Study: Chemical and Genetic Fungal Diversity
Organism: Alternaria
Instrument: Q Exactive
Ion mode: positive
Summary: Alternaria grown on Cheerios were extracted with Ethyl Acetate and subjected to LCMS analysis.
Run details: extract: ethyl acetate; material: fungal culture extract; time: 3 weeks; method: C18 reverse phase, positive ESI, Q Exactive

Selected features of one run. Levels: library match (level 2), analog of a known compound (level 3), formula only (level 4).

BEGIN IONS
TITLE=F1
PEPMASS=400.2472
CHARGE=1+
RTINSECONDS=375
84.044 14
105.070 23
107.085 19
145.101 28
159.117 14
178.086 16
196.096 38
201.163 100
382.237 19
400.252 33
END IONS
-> [M+H]+ of C24H33NO4. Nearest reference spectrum Altersetin, CC=CC=CC1C=CC2CC(C)CCC2C1(C)C(O)=C1C(=O)C(C(C)O)N=C1O; the fit is partial, so an isomer is as likely. Alternative with the same formula: CC=CC=CC1C=CC2CC(C)CCC2C1(C)C(=O)c1c(O)[nH]c(C(C)O)c1O. Belongs to Organoheterocyclic compounds > Pyrrolines.

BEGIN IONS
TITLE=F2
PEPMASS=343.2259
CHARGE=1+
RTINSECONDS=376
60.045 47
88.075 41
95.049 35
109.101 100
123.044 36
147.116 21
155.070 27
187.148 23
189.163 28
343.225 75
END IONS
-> Composition C22H31O3+; not identified further.

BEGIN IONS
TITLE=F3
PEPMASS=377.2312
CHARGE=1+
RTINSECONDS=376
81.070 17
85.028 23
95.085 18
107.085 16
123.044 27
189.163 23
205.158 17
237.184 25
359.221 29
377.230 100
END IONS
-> Composition C22H33O5+; not identified further. Likely class: Prenol lipids.

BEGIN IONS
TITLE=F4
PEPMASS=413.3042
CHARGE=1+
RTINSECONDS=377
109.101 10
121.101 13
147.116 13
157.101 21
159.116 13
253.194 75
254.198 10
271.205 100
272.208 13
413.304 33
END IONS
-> Fragments: 271.205 C19H27O+, 253.194 C19H25+, 157.101 C12H13+. Composition C27H41O3+; not identified further. Likely class: Steroids and steroid derivatives.

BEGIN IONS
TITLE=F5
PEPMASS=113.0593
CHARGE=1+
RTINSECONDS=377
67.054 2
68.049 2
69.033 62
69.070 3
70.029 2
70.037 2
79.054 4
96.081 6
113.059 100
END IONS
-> Main product ions: 69.070 C5H9+, 69.033 C4H5O+. Composition C6H9O2+; not identified further.

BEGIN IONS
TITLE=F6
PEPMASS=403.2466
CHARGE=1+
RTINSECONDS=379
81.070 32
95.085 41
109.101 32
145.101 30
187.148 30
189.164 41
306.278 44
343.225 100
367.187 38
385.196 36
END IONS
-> Composition C24H35O5+; not identified further. Likely class: Prenol lipids.

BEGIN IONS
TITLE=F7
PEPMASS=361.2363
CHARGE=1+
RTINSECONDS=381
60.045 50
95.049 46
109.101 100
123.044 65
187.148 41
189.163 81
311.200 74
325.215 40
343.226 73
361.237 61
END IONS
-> Composition C22H33O4+; not identified further. Likely class: Prenol lipids.

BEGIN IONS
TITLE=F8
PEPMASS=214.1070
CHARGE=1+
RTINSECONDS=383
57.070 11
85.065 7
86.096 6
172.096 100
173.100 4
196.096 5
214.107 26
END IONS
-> Composition C10H16NO4+; not identified further.

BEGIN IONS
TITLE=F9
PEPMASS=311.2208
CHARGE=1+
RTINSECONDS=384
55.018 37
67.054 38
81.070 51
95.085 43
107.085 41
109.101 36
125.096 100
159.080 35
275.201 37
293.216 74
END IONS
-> Composition C18H31O4+; not identified further.

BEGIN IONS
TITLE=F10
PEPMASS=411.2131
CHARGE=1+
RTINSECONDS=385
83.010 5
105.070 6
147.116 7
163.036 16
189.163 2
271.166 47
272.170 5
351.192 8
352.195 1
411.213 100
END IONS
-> Main product ions: 351.192 C21H28NaO3+, 271.166 C16H24NaO2+, 163.036 C7H8NaO3+, 147.116 C11H15+. Likely formula C23H32O5 ([M+Na]+, ion C23H32NaO5+).
Ranked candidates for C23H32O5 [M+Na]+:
  Tricycloalternarene b, CC(=O)OCC(C)=CCCC(C)C1=CCC2(C)OC3=C(CC12)C(=O)C(O)CC3 0.11
  something else 0.89

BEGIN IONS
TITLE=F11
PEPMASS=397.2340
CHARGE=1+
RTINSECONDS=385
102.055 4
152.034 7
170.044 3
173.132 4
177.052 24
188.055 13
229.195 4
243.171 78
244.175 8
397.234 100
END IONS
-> Likely formula C23H34O4 ([M+Na]+, ion C23H34NaO4+). Likely class: Prenol lipids.

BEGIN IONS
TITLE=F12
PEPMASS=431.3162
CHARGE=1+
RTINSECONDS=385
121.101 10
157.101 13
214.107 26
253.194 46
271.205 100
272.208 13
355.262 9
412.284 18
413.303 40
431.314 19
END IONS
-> Likely formula C27H42O4 ([M+H]+, ion C27H43O4+). Likely class: Steroids and steroid derivatives.

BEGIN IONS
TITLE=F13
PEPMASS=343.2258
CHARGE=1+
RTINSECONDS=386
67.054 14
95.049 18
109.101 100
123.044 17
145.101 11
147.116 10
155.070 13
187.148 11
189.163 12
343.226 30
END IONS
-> Main product ions: 123.044 C7H7O2+, 109.101 C8H13+, 95.049 C6H7O+, 67.054 C5H7+. Composition C22H31O3+; not identified further. Likely class: Prenol lipids.

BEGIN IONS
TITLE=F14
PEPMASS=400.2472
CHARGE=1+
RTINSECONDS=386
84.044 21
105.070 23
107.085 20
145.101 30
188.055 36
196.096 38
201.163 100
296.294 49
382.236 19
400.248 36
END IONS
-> Fragment formulas: 201.163 C15H21+, 196.096 C10H14NO3+, 145.101 C11H13+. Likely formula C24H33NO4 ([M+H]+, ion C24H34NO4+).
Ranked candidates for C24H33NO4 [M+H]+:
  CC=CC=CC1C=CC2CC(C)CCC2C1(C)C(=O)C1C(=O)NC(C(C)O)C1=O 0.26
  CC=CC=CC1C=CC2CC(C)CCC2C1(C)C(O)=C1C(=O)C(CO)N(C)C1=O 0.16
  something else 0.58

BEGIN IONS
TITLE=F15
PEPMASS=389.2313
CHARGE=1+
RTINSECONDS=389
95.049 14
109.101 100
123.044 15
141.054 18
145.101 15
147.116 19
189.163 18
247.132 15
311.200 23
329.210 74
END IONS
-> Likely formula C23H32O5 ([M+H]+, ion C23H33O5+). Likely class: Prenol lipids.
Ranked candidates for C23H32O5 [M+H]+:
  Tricycloalternarene b, CC(=O)OCC(C)=CCCC(C)C1=CCC2(C)OC3=C(CC12)C(=O)C(O)CC3 0.11
  CC(=O)OC(C)(C)C=CCC(C)C1=CCC2(C)OC3=C(CC12)C(=O)C(O)CC3 (in silico) 0.04
  CC(=O)OCC(C)=CCCC(C)C1=CCC2(C)OC3=C(CC12)C(=O)CCC3O (in silico) 0.04
  something else 0.81

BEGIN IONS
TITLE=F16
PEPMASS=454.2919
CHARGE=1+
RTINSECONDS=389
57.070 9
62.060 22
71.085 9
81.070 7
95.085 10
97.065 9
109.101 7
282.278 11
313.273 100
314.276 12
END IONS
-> Assigned ions: 313.273 C19H37O3+, 282.278 C18H36NO+, 62.060 C2H8NO+. Fragments are those of a lysophosphatidylethanolamine. Mass fits LPE 16:0, C21H44NO7P, as [M+H]+.

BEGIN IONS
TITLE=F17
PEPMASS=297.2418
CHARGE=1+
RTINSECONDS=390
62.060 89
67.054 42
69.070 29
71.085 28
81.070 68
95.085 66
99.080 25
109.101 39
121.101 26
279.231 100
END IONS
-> Composition C18H33O3+; not identified further.

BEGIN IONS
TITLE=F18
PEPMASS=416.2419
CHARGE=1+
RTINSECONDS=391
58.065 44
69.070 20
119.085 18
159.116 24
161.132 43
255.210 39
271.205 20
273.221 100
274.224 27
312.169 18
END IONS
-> Fragments: 273.221 C19H29O+, 255.210 C19H27+, 161.132 C12H17+, 58.065 C3H8N+. Likely formula C24H33NO5 ([M+H]+, ion C24H34NO5+).

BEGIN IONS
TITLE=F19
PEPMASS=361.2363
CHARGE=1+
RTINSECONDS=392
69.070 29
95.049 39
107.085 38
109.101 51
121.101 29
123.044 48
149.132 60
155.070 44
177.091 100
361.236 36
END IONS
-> Composition C22H33O4+; not identified further.

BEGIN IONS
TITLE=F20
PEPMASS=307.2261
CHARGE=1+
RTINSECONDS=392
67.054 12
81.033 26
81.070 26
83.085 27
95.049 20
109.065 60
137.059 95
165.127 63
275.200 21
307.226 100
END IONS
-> Composition C19H31O3+; not identified further.
